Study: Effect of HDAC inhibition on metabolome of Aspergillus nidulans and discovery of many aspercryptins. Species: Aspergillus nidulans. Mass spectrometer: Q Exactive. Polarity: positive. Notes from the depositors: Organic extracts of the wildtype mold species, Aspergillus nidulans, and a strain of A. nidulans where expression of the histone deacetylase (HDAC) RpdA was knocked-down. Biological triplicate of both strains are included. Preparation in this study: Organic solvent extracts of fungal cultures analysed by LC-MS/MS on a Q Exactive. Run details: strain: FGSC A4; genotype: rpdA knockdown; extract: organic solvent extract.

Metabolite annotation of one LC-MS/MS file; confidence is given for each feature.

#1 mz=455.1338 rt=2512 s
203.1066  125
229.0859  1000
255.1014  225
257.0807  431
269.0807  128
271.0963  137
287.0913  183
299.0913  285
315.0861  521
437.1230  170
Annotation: Ion formula C24H23O9+; adduct and structure open. (p = 0.99).
Peak assignments: m/z 437.1230 C24H21O8+ (loss of H2O); m/z 315.0861 C17H15O6+; m/z 299.0913 C17H15O5+; m/z 287.0913 C16H15O5+; m/z 271.0963 C16H15O4+; m/z 269.0807 C16H13O4+; m/z 257.0807 C15H13O4+; m/z 255.1014 C16H15O3+; m/z 229.0859 C14H13O3+; m/z 203.1066 C13H15O2+

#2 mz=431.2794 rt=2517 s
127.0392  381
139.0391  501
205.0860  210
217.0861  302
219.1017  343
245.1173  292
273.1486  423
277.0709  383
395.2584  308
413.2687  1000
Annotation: Ion formula C26H39O5+; adduct and structure open. (p = 0.99).
Peak assignments: m/z 413.2687 C26H37O4+ (loss of H2O); m/z 395.2584 C26H35O3+ (loss of 2 H2O); m/z 273.1486 C17H21O3+; m/z 245.1173 C15H17O3+; m/z 219.1017 C13H15O3+; m/z 217.0861 C13H13O3+; m/z 205.0860 C12H13O3+; m/z 139.0391 C7H7O3+; m/z 127.0392 C6H7O3+

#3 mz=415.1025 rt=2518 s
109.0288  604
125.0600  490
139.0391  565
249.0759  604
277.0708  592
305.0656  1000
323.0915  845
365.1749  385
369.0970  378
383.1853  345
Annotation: Ion formula C21H19O9+; adduct and structure open. (p = 0.99).
Peak assignments: m/z 369.0970 C20H17O7+ (loss of CH2O2); m/z 323.0915 C19H15O5+ (loss of C2H4O4); m/z 305.0656 C15H13O7+; m/z 277.0708 C14H13O6+; m/z 249.0759 C13H13O5+; m/z 139.0391 C7H7O3+; m/z 125.0600 C7H9O2+; m/z 109.0288 C6H5O2+

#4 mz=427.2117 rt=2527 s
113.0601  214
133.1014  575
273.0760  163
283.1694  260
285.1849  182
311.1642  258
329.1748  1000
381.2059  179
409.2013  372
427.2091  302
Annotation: Ion formula C25H31O6+; adduct and structure open. (p = 1.00).
Peak assignments: m/z 427.2091 precursor; m/z 409.2013 C25H29O5+ (loss of H2O); m/z 381.2059 C24H29O4+ (loss of CH2O2); m/z 329.1748 C20H25O4+ (loss of C5H6O2); m/z 311.1642 C20H23O3+; m/z 285.1849 C19H25O2+; m/z 283.1694 C19H23O2+; m/z 273.0760 C15H13O5+; m/z 133.1014 C10H13+; m/z 113.0601 C6H9O2+

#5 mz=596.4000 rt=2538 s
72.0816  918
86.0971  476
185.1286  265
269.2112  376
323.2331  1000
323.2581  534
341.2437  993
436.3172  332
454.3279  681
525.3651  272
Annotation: C30H54N5O7+; most likely C30H53N5O7 as [M+H]+. No structure assigned. (p = 0.98).
Peak assignments: m/z 525.3651 C27H49N4O6+ (loss of C3H5NO); m/z 454.3279 C24H44N3O5+; m/z 436.3172 C24H42N3O4+; m/z 341.2437 C18H33N2O4+; m/z 323.2581 C20H35O3+; m/z 323.2331 C18H31N2O3+; m/z 269.2112 C16H29O3+; m/z 185.1286 C9H17N2O2+; m/z 86.0971 C5H12N+; m/z 72.0816 C4H10N+

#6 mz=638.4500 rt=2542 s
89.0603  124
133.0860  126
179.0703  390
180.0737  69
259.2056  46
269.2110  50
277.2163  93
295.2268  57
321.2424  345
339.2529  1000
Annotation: C32H64NO11+; most likely C32H60O11 as [M+NH4]+. No structure assigned. (p = 0.91).
Peak assignments: m/z 339.2529 C20H35O4+; m/z 321.2424 C20H33O3+; m/z 295.2268 C18H31O3+; m/z 277.2163 C18H29O2+; m/z 269.2110 C16H29O3+; m/z 259.2056 C18H27O+; m/z 179.0703 C10H11O3+; m/z 133.0860 C6H13O3+; m/z 89.0603 C4H9O2+

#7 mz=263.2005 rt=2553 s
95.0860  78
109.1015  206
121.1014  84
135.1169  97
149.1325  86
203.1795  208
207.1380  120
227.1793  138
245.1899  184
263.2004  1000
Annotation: Ion formula C17H27O2+; adduct and structure open. (p = 1.00).
Peak assignments: m/z 263.2004 precursor; m/z 245.1899 C17H25O+ (loss of H2O); m/z 227.1793 C17H23+ (loss of 2 H2O); m/z 207.1380 C13H19O2+ (loss of C4H8); m/z 203.1795 C15H23+ (loss of C2H4O2); m/z 149.1325 C11H17+; m/z 135.1169 C10H15+; m/z 121.1014 C9H13+; m/z 109.1015 C8H13+; m/z 95.0860 C7H11+

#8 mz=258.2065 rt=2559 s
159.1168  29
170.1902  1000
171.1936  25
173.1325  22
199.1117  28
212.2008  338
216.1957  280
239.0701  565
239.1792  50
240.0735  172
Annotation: C14H28NO3+; most likely C14H27NO3 as [M+H]+. No structure assigned. (p = 1.00).
Peak assignments: m/z 216.1957 C12H26NO2+ (loss of C2H2O); m/z 212.2008 C13H26NO+ (loss of CH2O2); m/z 170.1902 C11H24N+ (loss of C3H4O3)
Ranked candidates for C14H27NO3 [M+H]+: 2-acetamidododecanoic acid, CCCCCCCCCCC(NC(C)=O)C(=O)O 0.43; none of these 0.57

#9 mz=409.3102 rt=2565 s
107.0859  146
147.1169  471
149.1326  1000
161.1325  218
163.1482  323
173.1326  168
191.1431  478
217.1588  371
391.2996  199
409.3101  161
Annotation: Ion formula C28H41O2+; adduct and structure open. (p = 0.99).
Peak assignments: m/z 409.3101 precursor; m/z 391.2996 C28H39O+ (loss of H2O); m/z 217.1588 C15H21O+; m/z 191.1431 C13H19O+; m/z 173.1326 C13H17+; m/z 163.1482 C12H19+; m/z 161.1325 C12H17+; m/z 149.1326 C11H17+; m/z 147.1169 C11H15+; m/z 107.0859 C8H11+

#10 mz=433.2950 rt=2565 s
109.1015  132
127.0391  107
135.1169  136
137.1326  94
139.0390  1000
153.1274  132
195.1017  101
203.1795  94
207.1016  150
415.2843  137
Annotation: Ion formula C26H41O5+; adduct and structure open. (p = 1.00).
Peak assignments: m/z 415.2843 C26H39O4+ (loss of H2O); m/z 207.1016 C12H15O3+; m/z 203.1795 C15H23+; m/z 195.1017 C11H15O3+; m/z 153.1274 C10H17O+; m/z 139.0390 C7H7O3+; m/z 137.1326 C10H17+; m/z 135.1169 C10H15+; m/z 127.0391 C6H7O3+; m/z 109.1015 C8H13+

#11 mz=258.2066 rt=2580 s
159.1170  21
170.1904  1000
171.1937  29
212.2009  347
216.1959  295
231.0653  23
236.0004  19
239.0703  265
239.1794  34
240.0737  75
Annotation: C14H28NO3+; most likely C14H27NO3 as [M+H]+. No structure assigned. Likely class: Carboxylic acids and derivatives. (p = 1.00).
Peak assignments: m/z 216.1959 C12H26NO2+ (loss of C2H2O); m/z 212.2009 C13H26NO+ (loss of CH2O2); m/z 170.1904 C11H24N+ (loss of C3H4O3)
Ranked candidates for C14H27NO3 [M+H]+: 2-acetamidododecanoic acid, CCCCCCCCCCC(NC(C)=O)C(=O)O 0.43; none of these 0.57

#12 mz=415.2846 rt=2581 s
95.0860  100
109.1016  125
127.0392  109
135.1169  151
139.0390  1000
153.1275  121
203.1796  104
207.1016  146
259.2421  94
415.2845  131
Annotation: Ion formula C26H39O4+; adduct and structure open. (p = 1.00).
Peak assignments: m/z 415.2845 precursor; m/z 259.2421 C19H31+; m/z 207.1016 C12H15O3+; m/z 203.1796 C15H23+; m/z 153.1275 C10H17O+; m/z 139.0390 C7H7O3+; m/z 135.1169 C10H15+; m/z 127.0392 C6H7O3+; m/z 109.1016 C8H13+; m/z 95.0860 C7H11+

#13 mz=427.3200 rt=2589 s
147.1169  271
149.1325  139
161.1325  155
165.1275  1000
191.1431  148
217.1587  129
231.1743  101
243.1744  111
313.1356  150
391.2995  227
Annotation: Ion formula probably C28H43O3+. This ion alone may not settle the call. (p = 0.59).
Peak assignments: m/z 391.2995 C28H39O+ (loss of 2 H2O); m/z 243.1744 C17H23O+; m/z 231.1743 C16H23O+; m/z 217.1587 C15H21O+; m/z 191.1431 C13H19O+; m/z 165.1275 C11H17O+; m/z 161.1325 C12H17+; m/z 149.1325 C11H17+; m/z 147.1169 C11H15+

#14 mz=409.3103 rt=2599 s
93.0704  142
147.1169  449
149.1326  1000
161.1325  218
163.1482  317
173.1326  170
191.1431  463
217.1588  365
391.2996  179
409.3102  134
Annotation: Ion formula C28H41O2+; adduct and structure open. (p = 0.99).
Peak assignments: m/z 409.3102 precursor; m/z 391.2996 C28H39O+ (loss of H2O); m/z 217.1588 C15H21O+; m/z 191.1431 C13H19O+; m/z 173.1326 C13H17+; m/z 163.1482 C12H19+; m/z 161.1325 C12H17+; m/z 149.1326 C11H17+; m/z 147.1169 C11H15+; m/z 93.0704 C7H9+

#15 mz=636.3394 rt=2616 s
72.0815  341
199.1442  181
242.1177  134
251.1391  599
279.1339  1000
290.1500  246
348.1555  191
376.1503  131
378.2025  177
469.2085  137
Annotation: C34H46N5O7+; most likely C34H45N5O7 as [M+H]+. No structure assigned. (p = 0.95).
Peak assignments: m/z 469.2085 C24H29N4O6+; m/z 378.2025 C19H28N3O5+; m/z 376.1503 C18H22N3O6+; m/z 348.1555 C17H22N3O5+; m/z 290.1500 C15H20N3O3+; m/z 279.1339 C14H19N2O4+; m/z 251.1391 C13H19N2O3+; m/z 242.1177 C15H16NO2+; m/z 199.1442 C10H19N2O2+; m/z 72.0815 C4H10N+

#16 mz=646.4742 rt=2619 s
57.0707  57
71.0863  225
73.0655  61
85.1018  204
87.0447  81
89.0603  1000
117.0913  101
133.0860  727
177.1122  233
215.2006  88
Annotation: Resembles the [M+NH4]+ spectrum of Polidocanol (CCCCCCCCCCCCOCCOCCOCCOCCOCCOCCOCCOCCOCCO, m/z 600.4681); the precursor differs by +CH2O2. (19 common, 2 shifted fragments) Ion C31H68NO12+, neutral C31H64O12. The link is tentative.
Peak assignments: m/z 215.2006 C13H27O2+; m/z 177.1122 C8H17O4+; m/z 133.0860 C6H13O3+; m/z 117.0913 C6H13O2+; m/z 89.0603 C4H9O2+; m/z 87.0447 C4H7O2+; m/z 85.1018 C6H13+; m/z 73.0655 C4H9O+; m/z 71.0863 C5H11+; m/z 57.0707 C4H9+

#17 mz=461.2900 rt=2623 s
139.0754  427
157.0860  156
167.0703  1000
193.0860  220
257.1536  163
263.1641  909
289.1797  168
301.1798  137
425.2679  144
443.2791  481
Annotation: Ion formula C27H41O6+; adduct and structure open. (p = 0.99).
Peak assignments: m/z 443.2791 C27H39O5+ (loss of H2O); m/z 301.1798 C19H25O3+; m/z 289.1797 C18H25O3+; m/z 263.1641 C16H23O3+; m/z 257.1536 C17H21O2+; m/z 193.0860 C11H13O3+; m/z 167.0703 C9H11O3+; m/z 157.0860 C8H13O3+; m/z 139.0754 C8H11O2+

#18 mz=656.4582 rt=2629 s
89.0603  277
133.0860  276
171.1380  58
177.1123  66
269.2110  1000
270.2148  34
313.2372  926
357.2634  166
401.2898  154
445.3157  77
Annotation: C32H66NO12+; most likely C32H62O12 as [M+NH4]+. No structure assigned. (p = 0.90).
Peak assignments: m/z 357.2634 C20H37O5+; m/z 313.2372 C18H33O4+; m/z 269.2110 C16H29O3+; m/z 177.1123 C8H17O4+; m/z 171.1380 C10H19O2+; m/z 133.0860 C6H13O3+; m/z 89.0603 C4H9O2+
Ranked candidates for C32H62O12 [M+NH4]+: O=C(O)CCCCCCCCCCCCCCC(=O)OCCOCCOCCOCCOCCOCCOCCOCCO (in silico) 0.16; none of these 0.84

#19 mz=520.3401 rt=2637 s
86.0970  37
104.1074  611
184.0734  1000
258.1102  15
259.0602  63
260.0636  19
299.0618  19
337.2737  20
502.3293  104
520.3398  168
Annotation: Fragments are those of a lysophosphatidylcholine. Mass fits LPC 18:2, C26H50NO7P, as [M+H]+. Double-bond position and branching are not determined.
Peak assignments: m/z 520.3398 precursor; m/z 502.3293 C26H49NO6P+ (loss of H2O); m/z 184.0734 C5H15NO4P+; m/z 104.1074 C5H14NO+

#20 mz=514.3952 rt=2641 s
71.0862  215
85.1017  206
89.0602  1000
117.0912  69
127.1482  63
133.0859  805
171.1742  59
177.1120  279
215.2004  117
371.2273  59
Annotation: C25H56NO9+; most likely C25H52O9 as [M+NH4]+. No structure assigned. (p = 0.94).
Peak assignments: m/z 371.2273 C16H35O9+; m/z 215.2004 C13H27O2+; m/z 177.1120 C8H17O4+; m/z 171.1742 C11H23O+; m/z 133.0859 C6H13O3+; m/z 127.1482 C9H19+; m/z 117.0912 C6H13O2+; m/z 89.0602 C4H9O2+; m/z 85.1017 C6H13+; m/z 71.0862 C5H11+
Ranked candidates for C25H52O9 [M+NH4]+: CCCCCCCCCOCCOCCOCCOCCOCCOCCOCCOCCO 0.46; CC(C)CCCCCCOCCOCCOCCOCCOCCOCCOCCOCCO (in silico) 0.03; none of these 0.51
